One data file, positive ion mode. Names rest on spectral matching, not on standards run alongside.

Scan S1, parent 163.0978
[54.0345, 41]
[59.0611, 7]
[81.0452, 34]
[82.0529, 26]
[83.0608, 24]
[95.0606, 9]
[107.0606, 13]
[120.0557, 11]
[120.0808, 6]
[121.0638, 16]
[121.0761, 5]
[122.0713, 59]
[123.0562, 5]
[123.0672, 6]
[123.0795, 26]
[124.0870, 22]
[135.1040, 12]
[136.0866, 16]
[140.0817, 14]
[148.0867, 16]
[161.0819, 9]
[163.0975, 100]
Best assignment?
Composition C8H11N4+; not identified further. Eluted at 4.0 min.
Peak assignments: 54.0345 C3H4N+; 59.0611 C2H7N2+; 81.0452 C4H5N2+; 83.0608 C4H7N2+; 95.0606 C5H7N2+; 107.0606 C6H7N2+; 120.0557 C6H6N3+; 121.0638 C6H7N3+•; 121.0761 C7H9N2+; 122.0713 C6H8N3+; 123.0672 C5H7N4+; 123.0795 C6H9N3+•; 124.0870 C6H10N3+; 136.0866 C7H10N3+; 163.0975 precursor

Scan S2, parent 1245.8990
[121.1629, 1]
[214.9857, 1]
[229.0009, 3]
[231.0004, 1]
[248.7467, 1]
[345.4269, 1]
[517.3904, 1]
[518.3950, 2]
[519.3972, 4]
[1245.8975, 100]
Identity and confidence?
No annotation. Eluted at 4.6 min.

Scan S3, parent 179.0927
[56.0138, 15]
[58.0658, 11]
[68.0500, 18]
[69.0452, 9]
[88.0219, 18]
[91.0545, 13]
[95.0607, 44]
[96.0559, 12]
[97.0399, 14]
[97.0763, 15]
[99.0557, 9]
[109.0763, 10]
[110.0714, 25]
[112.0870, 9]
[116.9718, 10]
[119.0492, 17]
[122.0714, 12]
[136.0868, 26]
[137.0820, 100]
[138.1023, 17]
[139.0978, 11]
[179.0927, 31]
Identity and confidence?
Composition C8H11N4O+; not identified further. Eluted at 4.4 min.
Peak assignments: 56.0138 C2H2NO+; 58.0658 C3H8N+; 68.0500 C4H6N+; 69.0452 C3H5N2+; 95.0607 C5H7N2+; 96.0559 C4H6N3+; 97.0399 C4H5N2O+; 97.0763 C5H9N2+; 99.0557 C4H7N2O+; 109.0763 C6H9N2+; 110.0714 C5H8N3+; 112.0870 C5H10N3+; 122.0714 C6H8N3+; 136.0868 C7H10N3+; 137.0820 C6H9N4+; 179.0927 precursor

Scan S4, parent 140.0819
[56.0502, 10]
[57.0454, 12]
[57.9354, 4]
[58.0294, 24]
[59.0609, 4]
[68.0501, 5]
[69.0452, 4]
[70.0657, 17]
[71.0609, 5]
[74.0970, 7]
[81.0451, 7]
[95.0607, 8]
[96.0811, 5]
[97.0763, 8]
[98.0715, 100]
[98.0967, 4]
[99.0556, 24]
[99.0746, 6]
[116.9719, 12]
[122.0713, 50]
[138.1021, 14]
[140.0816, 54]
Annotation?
Composition C6H10N3O+; not identified further. Eluted at 4.0 min.
Peak assignments: 56.0502 C3H6N+; 57.0454 C2H5N2+; 58.0294 C2H4NO+; 68.0501 C4H6N+; 69.0452 C3H5N2+; 70.0657 C4H8N+; 71.0609 C3H7N2+; 81.0451 C4H5N2+; 95.0607 C5H7N2+; 97.0763 C5H9N2+; 98.0715 C4H8N3+; 99.0556 C4H7N2O+; 122.0713 C6H8N3+; 140.0816 precursor

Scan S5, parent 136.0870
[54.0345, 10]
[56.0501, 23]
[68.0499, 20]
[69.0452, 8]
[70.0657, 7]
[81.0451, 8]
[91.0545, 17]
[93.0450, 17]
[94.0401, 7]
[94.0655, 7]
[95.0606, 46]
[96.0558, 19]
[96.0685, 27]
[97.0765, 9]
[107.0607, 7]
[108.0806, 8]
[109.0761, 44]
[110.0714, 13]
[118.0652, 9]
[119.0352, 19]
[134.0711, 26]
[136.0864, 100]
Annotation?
Composition C7H10N3+; not identified further. Eluted at 4.7 min.
Peak assignments: 54.0345 C3H4N+; 56.0501 C3H6N+; 68.0499 C4H6N+; 69.0452 C3H5N2+; 70.0657 C4H8N+; 81.0451 C4H5N2+; 93.0450 C5H5N2+; 94.0401 C4H4N3+; 94.0655 C6H8N+; 95.0606 C5H7N2+; 96.0558 C4H6N3+; 97.0765 C5H9N2+; 107.0607 C6H7N2+; 109.0761 C6H9N2+; 110.0714 C5H8N3+; 136.0864 precursor

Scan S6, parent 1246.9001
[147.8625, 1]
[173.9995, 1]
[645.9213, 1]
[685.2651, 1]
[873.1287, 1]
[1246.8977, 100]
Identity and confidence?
No confident match or formula. Eluted at 4.3 min.

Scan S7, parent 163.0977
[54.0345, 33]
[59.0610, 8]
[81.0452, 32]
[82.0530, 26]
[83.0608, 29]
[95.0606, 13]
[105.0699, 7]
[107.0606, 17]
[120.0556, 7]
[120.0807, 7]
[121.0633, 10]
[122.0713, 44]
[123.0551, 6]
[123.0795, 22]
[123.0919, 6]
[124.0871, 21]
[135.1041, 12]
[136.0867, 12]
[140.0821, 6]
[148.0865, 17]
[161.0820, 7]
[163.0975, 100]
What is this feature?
Composition C8H11N4+; not identified further. Eluted at 3.6 min.
Peak assignments: 54.0345 C3H4N+; 59.0610 C2H7N2+; 81.0452 C4H5N2+; 83.0608 C4H7N2+; 95.0606 C5H7N2+; 107.0606 C6H7N2+; 120.0556 C6H6N3+; 121.0633 C6H7N3+•; 122.0713 C6H8N3+; 123.0795 C6H9N3+•; 123.0919 C7H11N2+; 124.0871 C6H10N3+; 136.0867 C7H10N3+; 163.0975 precursor

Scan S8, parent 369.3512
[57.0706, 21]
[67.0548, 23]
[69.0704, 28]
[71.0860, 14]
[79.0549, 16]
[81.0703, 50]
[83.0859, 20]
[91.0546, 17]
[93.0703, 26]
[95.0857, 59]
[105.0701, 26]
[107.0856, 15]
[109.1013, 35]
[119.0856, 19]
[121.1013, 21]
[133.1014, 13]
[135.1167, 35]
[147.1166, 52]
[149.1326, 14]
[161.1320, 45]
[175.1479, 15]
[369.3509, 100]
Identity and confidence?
Composition C27H45+; not identified further. Class: Steroids and steroid derivatives. Eluted at 4.0 min.
Peak assignments: 57.0706 C4H9+; 67.0548 C5H7+; 69.0704 C5H9+; 71.0860 C5H11+; 79.0549 C6H7+; 81.0703 C6H9+; 83.0859 C6H11+; 91.0546 C7H7+; 93.0703 C7H9+; 95.0857 C7H11+; 105.0701 C8H9+; 107.0856 C8H11+; 109.1013 C8H13+; 119.0856 C9H11+; 121.1013 C9H13+; 133.1014 C10H13+; 135.1167 C10H15+; 147.1166 C11H15+; 149.1326 C11H17+; 161.1320 C12H17+; 175.1479 C13H19+; 369.3509 precursor

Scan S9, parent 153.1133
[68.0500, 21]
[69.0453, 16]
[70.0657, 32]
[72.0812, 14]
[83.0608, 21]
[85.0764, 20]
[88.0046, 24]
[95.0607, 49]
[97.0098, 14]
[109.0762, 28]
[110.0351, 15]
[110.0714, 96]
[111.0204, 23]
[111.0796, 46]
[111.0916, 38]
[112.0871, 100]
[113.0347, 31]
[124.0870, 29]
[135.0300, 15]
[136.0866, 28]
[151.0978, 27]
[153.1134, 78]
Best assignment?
Composition C7H13N4+; not identified further. Eluted at 4.0 min.
Peak assignments: 68.0500 C4H6N+; 69.0453 C3H5N2+; 70.0657 C4H8N+; 72.0812 C4H10N+; 83.0608 C4H7N2+; 85.0764 C4H9N2+; 95.0607 C5H7N2+; 109.0762 C6H9N2+; 110.0714 C5H8N3+; 111.0916 C6H11N2+; 112.0871 C5H10N3+; 124.0870 C6H10N3+; 136.0866 C7H10N3+; 153.1134 precursor

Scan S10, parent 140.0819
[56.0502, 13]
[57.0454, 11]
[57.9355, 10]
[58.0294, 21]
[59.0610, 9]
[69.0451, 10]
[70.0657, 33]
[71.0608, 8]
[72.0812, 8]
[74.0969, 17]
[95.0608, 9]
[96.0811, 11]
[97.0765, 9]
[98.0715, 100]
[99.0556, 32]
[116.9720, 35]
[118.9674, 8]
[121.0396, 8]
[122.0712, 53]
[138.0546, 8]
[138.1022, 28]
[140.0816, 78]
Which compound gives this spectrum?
Composition C6H10N3O+; not identified further. Eluted at 3.6 min.
Peak assignments: 56.0502 C3H6N+; 57.0454 C2H5N2+; 58.0294 C2H4NO+; 59.0610 C2H7N2+; 69.0451 C3H5N2+; 70.0657 C4H8N+; 71.0608 C3H7N2+; 72.0812 C4H10N+; 95.0608 C5H7N2+; 97.0765 C5H9N2+; 98.0715 C4H8N3+; 99.0556 C4H7N2O+; 122.0712 C6H8N3+; 140.0816 precursor

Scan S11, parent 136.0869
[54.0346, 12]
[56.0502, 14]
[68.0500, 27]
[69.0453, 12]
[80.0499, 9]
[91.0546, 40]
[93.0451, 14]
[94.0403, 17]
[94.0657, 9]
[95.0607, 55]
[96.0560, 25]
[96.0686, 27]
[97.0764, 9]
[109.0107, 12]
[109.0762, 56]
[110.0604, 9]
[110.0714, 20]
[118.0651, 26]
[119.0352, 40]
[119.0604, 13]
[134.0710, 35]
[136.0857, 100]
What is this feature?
Composition C7H10N3+; not identified further. Eluted at 4.0 min.
Peak assignments: 54.0346 C3H4N+; 56.0502 C3H6N+; 68.0500 C4H6N+; 69.0453 C3H5N2+; 80.0499 C5H6N+; 93.0451 C5H5N2+; 94.0403 C4H4N3+; 94.0657 C6H8N+; 95.0607 C5H7N2+; 96.0560 C4H6N3+; 97.0764 C5H9N2+; 109.0762 C6H9N2+; 110.0714 C5H8N3+; 119.0604 C7H7N2+; 136.0857 precursor

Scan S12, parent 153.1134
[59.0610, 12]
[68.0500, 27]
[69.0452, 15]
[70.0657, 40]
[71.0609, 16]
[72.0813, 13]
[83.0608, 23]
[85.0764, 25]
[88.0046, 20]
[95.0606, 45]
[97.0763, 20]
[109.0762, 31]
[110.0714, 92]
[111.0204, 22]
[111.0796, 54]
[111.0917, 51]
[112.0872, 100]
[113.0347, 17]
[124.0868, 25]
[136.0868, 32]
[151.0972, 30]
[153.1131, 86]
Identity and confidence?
Composition C7H13N4+; not identified further. Eluted at 4.9 min.
Peak assignments: 59.0610 C2H7N2+; 68.0500 C4H6N+; 69.0452 C3H5N2+; 70.0657 C4H8N+; 71.0609 C3H7N2+; 72.0813 C4H10N+; 83.0608 C4H7N2+; 85.0764 C4H9N2+; 95.0606 C5H7N2+; 97.0763 C5H9N2+; 109.0762 C6H9N2+; 110.0714 C5H8N3+; 111.0917 C6H11N2+; 112.0872 C5H10N3+; 124.0868 C6H10N3+; 136.0868 C7H10N3+; 153.1131 precursor

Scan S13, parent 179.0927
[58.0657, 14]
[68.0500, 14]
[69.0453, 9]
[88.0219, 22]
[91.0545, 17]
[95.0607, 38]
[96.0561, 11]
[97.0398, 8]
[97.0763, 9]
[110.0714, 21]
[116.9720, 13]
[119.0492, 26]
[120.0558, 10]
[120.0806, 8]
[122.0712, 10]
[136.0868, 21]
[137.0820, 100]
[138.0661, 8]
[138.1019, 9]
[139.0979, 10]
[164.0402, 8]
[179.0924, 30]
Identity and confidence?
Composition C8H11N4O+; not identified further. Eluted at 4.1 min.
Peak assignments: 58.0657 C3H8N+; 68.0500 C4H6N+; 69.0453 C3H5N2+; 95.0607 C5H7N2+; 96.0561 C4H6N3+; 97.0398 C4H5N2O+; 97.0763 C5H9N2+; 110.0714 C5H8N3+; 120.0558 C6H6N3+; 122.0712 C6H8N3+; 136.0868 C7H10N3+; 137.0820 C6H9N4+; 138.0661 C6H8N3O+; 179.0924 precursor

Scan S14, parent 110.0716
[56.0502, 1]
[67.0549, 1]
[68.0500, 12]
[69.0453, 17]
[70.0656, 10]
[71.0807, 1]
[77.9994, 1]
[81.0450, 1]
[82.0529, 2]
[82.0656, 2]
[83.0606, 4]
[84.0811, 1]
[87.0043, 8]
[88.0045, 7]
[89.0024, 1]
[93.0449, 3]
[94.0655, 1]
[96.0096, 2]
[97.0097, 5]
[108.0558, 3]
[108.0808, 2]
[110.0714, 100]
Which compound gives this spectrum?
Composition C5H8N3+; not identified further. Eluted at 4.0 min.
Peak assignments: 56.0502 C3H6N+; 68.0500 C4H6N+; 69.0453 C3H5N2+; 70.0656 C4H8N+; 81.0450 C4H5N2+; 83.0606 C4H7N2+; 93.0449 C5H5N2+; 110.0714 precursor

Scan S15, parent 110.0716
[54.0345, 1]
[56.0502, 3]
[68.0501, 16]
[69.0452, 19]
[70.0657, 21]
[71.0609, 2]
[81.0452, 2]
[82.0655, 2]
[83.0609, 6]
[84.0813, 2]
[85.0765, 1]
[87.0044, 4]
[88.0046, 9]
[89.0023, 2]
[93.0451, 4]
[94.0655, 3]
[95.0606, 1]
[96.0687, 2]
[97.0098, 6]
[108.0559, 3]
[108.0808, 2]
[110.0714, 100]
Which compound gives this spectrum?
Composition C5H8N3+; not identified further. Eluted at 5.3 min.
Peak assignments: 54.0345 C3H4N+; 56.0502 C3H6N+; 68.0501 C4H6N+; 69.0452 C3H5N2+; 70.0657 C4H8N+; 71.0609 C3H7N2+; 81.0452 C4H5N2+; 83.0609 C4H7N2+; 93.0451 C5H5N2+

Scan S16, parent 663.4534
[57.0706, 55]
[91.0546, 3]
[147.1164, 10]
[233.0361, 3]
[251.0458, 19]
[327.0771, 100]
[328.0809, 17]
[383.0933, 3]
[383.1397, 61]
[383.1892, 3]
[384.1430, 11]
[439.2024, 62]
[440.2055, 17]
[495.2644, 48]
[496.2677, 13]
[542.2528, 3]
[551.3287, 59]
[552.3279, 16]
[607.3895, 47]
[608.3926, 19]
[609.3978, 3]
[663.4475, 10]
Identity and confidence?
Tentative: Tris(2,4-di-tert-butylphenyl)phosphate (C42H63O4P, [M+H]+), CC(C)(C)c1ccc(OP(=O)(Oc2ccc(C(C)(C)C)cc2C(C)(C)C)Oc2ccc(C(C)(C)C)cc2C(C)(C)C)c(C(C)(C)C)c1, or a close isomer. Class: Organic acids and derivatives / Organic phosphoric acids and derivatives. Eluted at 5.3 min.
Peak assignments: 327.0771 C18H16O4P+; 383.1397 C22H24O4P+; 439.2024 C26H32O4P+; 495.2644 C30H40O4P+; 551.3287 C34H48O4P+; 607.3895 C38H56O4P+; 663.4475 precursor

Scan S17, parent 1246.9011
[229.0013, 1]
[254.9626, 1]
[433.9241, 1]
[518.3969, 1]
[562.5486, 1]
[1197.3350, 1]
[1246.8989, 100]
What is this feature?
Unknown. Eluted at 5.0 min.

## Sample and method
Instrument: Q Exactive Plus
Study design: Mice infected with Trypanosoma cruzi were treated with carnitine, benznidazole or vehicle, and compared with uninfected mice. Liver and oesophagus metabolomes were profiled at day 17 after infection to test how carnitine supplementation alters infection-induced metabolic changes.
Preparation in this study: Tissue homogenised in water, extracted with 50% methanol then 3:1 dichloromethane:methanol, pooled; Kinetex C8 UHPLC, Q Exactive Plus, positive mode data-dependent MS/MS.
Run type: pooled QC
Method: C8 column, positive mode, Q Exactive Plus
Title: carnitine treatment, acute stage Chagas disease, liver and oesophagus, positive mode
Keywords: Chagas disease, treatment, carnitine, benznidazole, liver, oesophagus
